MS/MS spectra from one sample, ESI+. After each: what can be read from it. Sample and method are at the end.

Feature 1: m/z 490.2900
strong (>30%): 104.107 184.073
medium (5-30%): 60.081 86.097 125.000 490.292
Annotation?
Ion C24H45NO7P+, likely [M+H]+ of C24H44NO7P; structure open. Likely class: Glycerophospholipids. Elutes at 5.3 min.
Assigned peaks: 60.081 C3H10N+ | 86.097 C5H12N+ | 104.107 C5H14NO+ | 125.000 C2H6O4P+ | 184.073 C5H15NO4P+ | 490.292 C24H45NO7P+ precursor

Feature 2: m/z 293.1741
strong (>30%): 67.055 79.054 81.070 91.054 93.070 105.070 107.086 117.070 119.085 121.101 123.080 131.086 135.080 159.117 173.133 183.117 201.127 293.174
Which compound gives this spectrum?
Level 3: related to the [M+H]+ ion of 3-methylidene-4-[(E)-3-methyl-4-(4-methyl-5-oxooxolan-2-yl)but-2-enyl]oxolan-2-one, C=C1C(=O)OCC1CC=C(C)CC1CC(C)C(=O)O1, with +C2H4 (+28.0313 Da). 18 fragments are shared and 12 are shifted. Likely C17H24O4, observed as [M+H]+. The scaffold is a hypothesis. Elutes at 5.5 min.
Assigned peaks: 67.055 C5H7+ | 79.054 C6H7+ | 81.070 C6H9+ | 91.054 C7H7+ | 93.070 C7H9+ | 105.070 C8H9+ | 107.086 C8H11+ | 117.070 C9H9+ | 119.085 C9H11+ | 121.101 C9H13+ | 123.080 C8H11O+ | 131.086 C10H11+ | 135.080 C9H11O+ | 159.117 C12H15+ | 173.133 C13H17+ | 183.117 C14H15+ | 201.127 C14H17O+ | 293.174 C17H25O4+ precursor

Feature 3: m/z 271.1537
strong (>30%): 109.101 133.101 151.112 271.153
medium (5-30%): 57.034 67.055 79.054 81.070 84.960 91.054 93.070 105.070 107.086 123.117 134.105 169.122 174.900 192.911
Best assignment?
Composition C14H23O5+; not identified further. Elutes at 5.7 min.
Assigned peaks: 57.034 C3H5O+ | 67.055 C5H7+ | 79.054 C6H7+ | 81.070 C6H9+ | 91.054 C7H7+ | 93.070 C7H9+ | 105.070 C8H9+ | 107.086 C8H11+ | 109.101 C8H13+ | 123.117 C9H15+ | 133.101 C10H13+ | 151.112 C10H15O+ | 169.122 C10H17O2+ | 271.153 C14H23O5+ precursor

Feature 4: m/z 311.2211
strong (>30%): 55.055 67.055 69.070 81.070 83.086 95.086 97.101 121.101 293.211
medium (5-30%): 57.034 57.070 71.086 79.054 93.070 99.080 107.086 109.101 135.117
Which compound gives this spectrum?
Level 3: related to the [M+H-H2O]+ ion of 8-hydroxy-8-(3-octyloxiran-2-yl)octanoic acid, CCCCCCCCC1OC1C(O)CCCCCCC(=O)O, with +O -H2 (+13.9793 Da). 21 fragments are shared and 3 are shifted. That gives C18H31O4+. Reads as CH2 oxidized to a carbonyl. The formula is firmer than the structure. Elutes at 5.9 min.
Assigned peaks: 55.055 C4H7+ | 57.070 C4H9+ | 67.055 C5H7+ | 69.070 C5H9+ | 71.086 C5H11+ | 79.054 C6H7+ | 81.070 C6H9+ | 83.086 C6H11+ | 93.070 C7H9+ | 95.086 C7H11+ | 97.101 C7H13+ | 99.080 C6H11O+ | 107.086 C8H11+ | 109.101 C8H13+ | 121.101 C9H13+ | 135.117 C10H15+ | 293.211 C18H29O3+

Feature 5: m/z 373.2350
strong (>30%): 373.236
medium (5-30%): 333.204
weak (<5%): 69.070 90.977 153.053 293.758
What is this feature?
Composition C21H34NaO4+; not identified further. Elutes at 5.9 min.
Assigned peaks: 69.070 C5H9+ | 153.053 C6H10NaO3+ | 333.204 C18H30NaO4+ | 373.236 C21H34NaO4+ precursor

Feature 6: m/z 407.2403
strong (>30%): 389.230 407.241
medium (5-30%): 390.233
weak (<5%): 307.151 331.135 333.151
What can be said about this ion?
Ion C21H36NaO6+, likely [M+Na]+ of C21H36O6; structure open. Elutes at 5.9 min.
Assigned peaks: 307.151 C15H24NaO5+ | 389.230 C21H34NaO5+ | 407.241 C21H36NaO6+ precursor

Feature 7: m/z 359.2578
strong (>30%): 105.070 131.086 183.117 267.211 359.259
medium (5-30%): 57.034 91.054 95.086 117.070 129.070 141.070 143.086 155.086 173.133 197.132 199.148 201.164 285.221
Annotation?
Composition C23H35O3+; not identified further. Elutes at 6.0 min.
Assigned peaks: 57.034 C3H5O+ | 91.054 C7H7+ | 95.086 C7H11+ | 105.070 C8H9+ | 117.070 C9H9+ | 129.070 C10H9+ | 131.086 C10H11+ | 141.070 C11H9+ | 143.086 C11H11+ | 155.086 C12H11+ | 173.133 C13H17+ | 183.117 C14H15+ | 197.132 C15H17+ | 199.148 C15H19+ | 201.164 C15H21+ | 267.211 C20H27+ | 285.221 C20H29O+ | 359.259 C23H35O3+ precursor

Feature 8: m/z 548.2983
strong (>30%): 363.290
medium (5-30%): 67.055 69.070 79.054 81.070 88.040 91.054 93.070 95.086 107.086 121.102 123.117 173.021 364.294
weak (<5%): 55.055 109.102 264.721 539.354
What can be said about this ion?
Composition C26H47NO9P+; not identified further. Likely class: Glycerophospholipids. Elutes at 6.1 min.
Assigned peaks: 55.055 C4H7+ | 67.055 C5H7+ | 69.070 C5H9+ | 79.054 C6H7+ | 81.070 C6H9+ | 88.040 C3H6NO2+ | 91.054 C7H7+ | 93.070 C7H9+ | 95.086 C7H11+ | 107.086 C8H11+ | 109.102 C8H13+ | 121.102 C9H13+ | 123.117 C9H15+ | 173.021 C3H10O6P+ | 363.290 C23H39O3+

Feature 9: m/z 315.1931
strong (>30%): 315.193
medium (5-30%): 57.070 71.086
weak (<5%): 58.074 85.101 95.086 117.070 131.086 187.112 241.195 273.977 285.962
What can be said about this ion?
Composition C18H28NaO3+; not identified further. Another ion of the same compound would help confirm this. Elutes at 6.2 min.
Assigned peaks: 57.070 C4H9+ | 71.086 C5H11+ | 85.101 C6H13+ | 95.086 C7H11+ | 117.070 C9H9+ | 131.086 C10H11+ | 187.112 C13H15O+ | 241.195 C18H25+ | 315.193 C18H28NaO3+ precursor

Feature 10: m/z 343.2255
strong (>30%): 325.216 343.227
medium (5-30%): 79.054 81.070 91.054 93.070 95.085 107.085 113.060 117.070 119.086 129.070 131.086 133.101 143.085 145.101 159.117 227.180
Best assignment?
Composition C22H31O3+; not identified further. Elutes at 6.3 min.
Assigned peaks: 79.054 C6H7+ | 81.070 C6H9+ | 91.054 C7H7+ | 93.070 C7H9+ | 95.085 C7H11+ | 107.085 C8H11+ | 113.060 C6H9O2+ | 117.070 C9H9+ | 119.086 C9H11+ | 129.070 C10H9+ | 131.086 C10H11+ | 133.101 C10H13+ | 143.085 C11H11+ | 145.101 C11H13+ | 159.117 C12H15+ | 227.180 C17H23+ | 325.216 C22H29O2+ | 343.227 C22H31O3+ precursor
Candidates for C22H32O4 [M+H-H2O]+, with the chance of each: Iloprost, CC#CCC(C)C(O)C=CC1C(O)CC2CC(=CCCCC(=O)O)CC21 0.08 | none of these 0.92

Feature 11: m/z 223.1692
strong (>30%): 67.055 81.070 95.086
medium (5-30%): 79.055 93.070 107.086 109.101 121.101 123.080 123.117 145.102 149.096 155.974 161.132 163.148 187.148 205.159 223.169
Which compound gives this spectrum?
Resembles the [M+H-H2O]+ spectrum of FA 17:2;O (m/z 265.2162); the precursor differs by -C3H6. (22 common, 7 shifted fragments) Ion formula C14H23O2+. The formula is firmer than the structure. Elutes at 6.3 min.
Assigned peaks: 67.055 C5H7+ | 79.055 C6H7+ | 81.070 C6H9+ | 93.070 C7H9+ | 95.086 C7H11+ | 107.086 C8H11+ | 109.101 C8H13+ | 121.101 C9H13+ | 123.080 C8H11O+ | 123.117 C9H15+ | 145.102 C11H13+ | 149.096 C10H13O+ | 163.148 C12H19+ | 187.148 C14H19+ | 223.169 C14H23O2+ precursor

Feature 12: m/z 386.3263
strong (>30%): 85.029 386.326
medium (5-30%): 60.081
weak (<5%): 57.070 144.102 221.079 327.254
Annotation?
Level 3: CAR 15:0 | C22H43NO4 | [M+H]+. Elutes at 6.4 min.
Assigned peaks: 60.081 C3H10N+ | 85.029 C4H5O2+ | 327.254 C19H35O4+ | 386.326 C22H44NO4+ precursor

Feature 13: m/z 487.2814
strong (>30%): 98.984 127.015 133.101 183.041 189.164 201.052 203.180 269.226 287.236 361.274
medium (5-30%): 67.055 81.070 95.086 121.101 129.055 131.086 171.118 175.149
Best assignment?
Ion C25H44O7P+, likely [M+H]+ of C25H43O7P; structure open. Likely class: Glycerophospholipids. Elutes at 6.8 min.
Assigned peaks: 67.055 C5H7+ | 81.070 C6H9+ | 95.086 C7H11+ | 98.984 H4O4P+ | 121.101 C9H13+ | 127.015 C2H8O4P+ | 129.055 C6H9O3+ | 131.086 C10H11+ | 133.101 C10H13+ | 171.118 C13H15+ | 175.149 C13H19+ | 183.041 C5H12O5P+ | 189.164 C14H21+ | 201.052 C5H14O6P+ | 203.180 C15H23+ | 269.226 C20H29+ | 287.236 C20H31O+ | 361.274 C23H37O3+
Candidates for C25H43O7P [M+H]+, with the chance of each: CCCCCC=CCC=CCC=CCC=CCCCC(=O)OCC(O)COP(=O)(O)OCC (in silico) 0.17 | CCCCCC=CCC=CCC=CCC=CCCCC(=O)OC(CO)COP(=O)(O)OCC (in silico) 0.04 | none of these 0.79

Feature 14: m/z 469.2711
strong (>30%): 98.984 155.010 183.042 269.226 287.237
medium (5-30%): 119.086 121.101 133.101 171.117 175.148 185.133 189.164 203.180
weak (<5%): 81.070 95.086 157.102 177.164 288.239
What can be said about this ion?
Composition C25H42O6P+; not identified further. Another ion of the same compound would help confirm this. Elutes at 6.8 min.
Assigned peaks: 98.984 H4O4P+ | 119.086 C9H11+ | 121.101 C9H13+ | 133.101 C10H13+ | 155.010 C3H8O5P+ | 171.117 C13H15+ | 175.148 C13H19+ | 183.042 C5H12O5P+ | 185.133 C14H17+ | 189.164 C14H21+ | 203.180 C15H23+ | 269.226 C20H29+ | 287.237 C20H31O+

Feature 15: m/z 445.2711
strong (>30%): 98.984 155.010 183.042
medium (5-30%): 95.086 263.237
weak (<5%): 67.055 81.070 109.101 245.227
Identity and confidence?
Composition C23H42O6P+; not identified further. Another ion of the same compound would help confirm this. Elutes at 6.8 min.
Assigned peaks: 81.070 C6H9+ | 95.086 C7H11+ | 98.984 H4O4P+ | 155.010 C3H8O5P+ | 183.042 C5H12O5P+ | 263.237 C18H31O+

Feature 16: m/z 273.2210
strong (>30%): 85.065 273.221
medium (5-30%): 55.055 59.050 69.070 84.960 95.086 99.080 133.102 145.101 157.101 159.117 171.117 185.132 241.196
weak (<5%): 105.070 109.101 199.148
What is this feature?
Composition C19H29O+; not identified further. Elutes at 6.9 min.
Assigned peaks: 55.055 C4H7+ | 59.050 C3H7O+ | 69.070 C5H9+ | 85.065 C5H9O+ | 95.086 C7H11+ | 99.080 C6H11O+ | 105.070 C8H9+ | 109.101 C8H13+ | 133.102 C10H13+ | 145.101 C11H13+ | 157.101 C12H13+ | 159.117 C12H15+ | 171.117 C13H15+ | 185.132 C14H17+ | 199.148 C15H19+ | 241.196 C18H25+ | 273.221 C19H29O+ precursor

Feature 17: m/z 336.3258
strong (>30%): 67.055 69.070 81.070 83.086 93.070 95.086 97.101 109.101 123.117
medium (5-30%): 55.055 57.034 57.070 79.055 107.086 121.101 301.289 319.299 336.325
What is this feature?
Composition C22H42NO+; not identified further. Elutes at 7.3 min.
Assigned peaks: 55.055 C4H7+ | 57.034 C3H5O+ | 57.070 C4H9+ | 67.055 C5H7+ | 69.070 C5H9+ | 79.055 C6H7+ | 81.070 C6H9+ | 83.086 C6H11+ | 93.070 C7H9+ | 95.086 C7H11+ | 97.101 C7H13+ | 107.086 C8H11+ | 109.101 C8H13+ | 121.101 C9H13+ | 123.117 C9H15+ | 301.289 C22H37+ | 319.299 C22H39O+ | 336.325 C22H42NO+ precursor

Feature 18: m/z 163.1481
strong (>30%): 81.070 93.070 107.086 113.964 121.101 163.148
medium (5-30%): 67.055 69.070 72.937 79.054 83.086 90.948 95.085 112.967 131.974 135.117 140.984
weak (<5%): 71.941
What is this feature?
Composition C12H19+; not identified further. May be an in-source fragment. Elutes at 8.3 min.
Assigned peaks: 67.055 C5H7+ | 69.070 C5H9+ | 79.054 C6H7+ | 81.070 C6H9+ | 83.086 C6H11+ | 93.070 C7H9+ | 95.085 C7H11+ | 107.086 C8H11+ | 121.101 C9H13+ | 135.117 C10H15+ | 163.148 C12H19+ precursor

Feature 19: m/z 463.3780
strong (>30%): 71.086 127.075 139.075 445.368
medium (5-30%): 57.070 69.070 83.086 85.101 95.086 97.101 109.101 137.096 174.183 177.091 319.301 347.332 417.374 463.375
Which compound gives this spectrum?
Composition C29H51O4+; not identified further. Elutes at 9.2 min.
Assigned peaks: 57.070 C4H9+ | 69.070 C5H9+ | 71.086 C5H11+ | 83.086 C6H11+ | 85.101 C6H13+ | 95.086 C7H11+ | 97.101 C7H13+ | 109.101 C8H13+ | 127.075 C7H11O2+ | 137.096 C9H13O+ | 139.075 C8H11O2+ | 177.091 C11H13O2+ | 319.301 C22H39O+ | 347.332 C24H43O+ | 417.374 C28H49O2+ | 445.368 C29H49O3+ | 463.375 C29H51O4+ precursor

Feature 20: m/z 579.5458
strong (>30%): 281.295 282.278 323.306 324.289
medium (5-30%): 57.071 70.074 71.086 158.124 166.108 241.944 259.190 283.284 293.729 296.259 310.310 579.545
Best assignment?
Ion C36H71N2O3+, likely [M+H]+ of C36H70N2O3; structure open. Likely class: Fatty Acyls. Elutes at 9.6 min.
Assigned peaks: 57.071 C4H9+ | 71.086 C5H11+ | 281.295 C18H37N2+ | 282.278 C18H36NO+ | 296.259 C18H34NO2+ | 310.310 C20H40NO+ | 323.306 C20H39N2O+ | 324.289 C20H38NO2+ | 579.545 C36H71N2O3+ precursor
Candidates for C36H70N2O3 [M+H]+, with the chance of each: CCCCCCCCCCCCCCCC(=O)NCCN(C(C)=O)C(=O)CCCCCCCCCCCCCCC (in silico) 0.22 | none of these 0.78

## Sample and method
Sample origin: Mus musculus
MS platform: Q Exactive
Study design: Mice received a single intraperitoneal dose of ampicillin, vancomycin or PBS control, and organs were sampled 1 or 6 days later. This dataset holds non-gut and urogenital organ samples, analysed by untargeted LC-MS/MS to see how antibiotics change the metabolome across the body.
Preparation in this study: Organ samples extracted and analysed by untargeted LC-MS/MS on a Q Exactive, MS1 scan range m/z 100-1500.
Material: lung
Sex: female
Title: ABX 3D Mouse Plates 22-28
